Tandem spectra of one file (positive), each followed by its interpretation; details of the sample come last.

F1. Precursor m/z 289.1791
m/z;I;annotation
57.0340;0.192;C3H5O+
67.0546;0.119;C5H7+
119.0857;0.249;C9H11+
135.0806;0.121;C9H11O+
147.0805;0.150;C10H11O+
159.0809;0.291;C11H11O+
161.0963;0.103;C11H13O+
233.1536;0.131;C15H21O2+ (C3H4O lost)
271.1701;0.275;C18H23O2+ (H2O lost)
289.1800;1.000;precursor
Interpretation: The ion is C18H25O3+. Observed at 4.9 min.

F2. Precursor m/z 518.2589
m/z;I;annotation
86.0965;0.072;
95.0490;0.110;C6H7O+
104.1070;0.845;
117.0699;0.329;C9H9+
124.9997;0.061;
143.0857;0.225;C11H11+
155.0856;0.059;C12H11+
183.1170;0.083;C14H15+
184.0734;1.000;C9H12O4+•
201.1278;0.377;C14H17O+
Interpretation: Precursor ion composition C24H40NO11+; no structure assigned. Observed at 4.7 min.

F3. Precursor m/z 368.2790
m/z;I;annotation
60.0448;0.076;C2H6NO+
81.0701;0.087;C6H9+
93.0697;0.101;C7H9+
107.0854;0.077;C8H11+
259.2059;0.083;C18H27O+
276.2318;0.142;C18H30NO+ (C3H8O3 lost)
277.2161;0.110;C18H29O2+ (C3H9NO2 lost)
291.2325;0.093;C19H31O2+ (C2H7NO2 lost)
308.2576;1.000;C19H34NO2+ (C2H4O2 lost)
368.2802;0.349;precursor
Interpretation: The ion is C21H38NO4+. Observed at 4.8 min.

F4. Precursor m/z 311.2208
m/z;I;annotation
55.0183;0.330;C3H3O+
55.0548;0.108;C4H7+
67.0547;0.078;C5H7+
83.0858;0.134;C6H11+
95.0856;0.101;C7H11+
109.1015;0.074;C8H13+
111.0805;1.000;C7H11O+
121.1013;0.089;C9H13+
293.2102;0.215;C18H29O3+ (H2O lost)
311.2219;0.216;precursor
Interpretation: The ion is C18H31O4+. Observed at 4.7 min.

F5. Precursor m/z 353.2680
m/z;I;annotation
67.0546;0.757;C5H7+
81.0700;1.000;C6H9+
85.1014;0.391;C6H13+
93.0700;0.686;C7H9+
95.0856;0.910;C7H11+
109.1015;0.707;C8H13+
113.0962;0.619;C7H13O+
135.1167;0.350;C10H15+
279.2313;0.351;C18H31O2+ (C3H6O2 lost)
353.2690;0.605;precursor
Interpretation: The ion is C21H37O4+. Observed at 4.9 min.

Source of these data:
Sample origin: Mus musculus
Mass spectrometer: Q Exactive
Preparation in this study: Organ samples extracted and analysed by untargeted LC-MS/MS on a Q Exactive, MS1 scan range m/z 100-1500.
Material: trachea
Sex: female
Study: ABX 3D Mouse Plates 22-28
Keywords: 3DMouse
Accession: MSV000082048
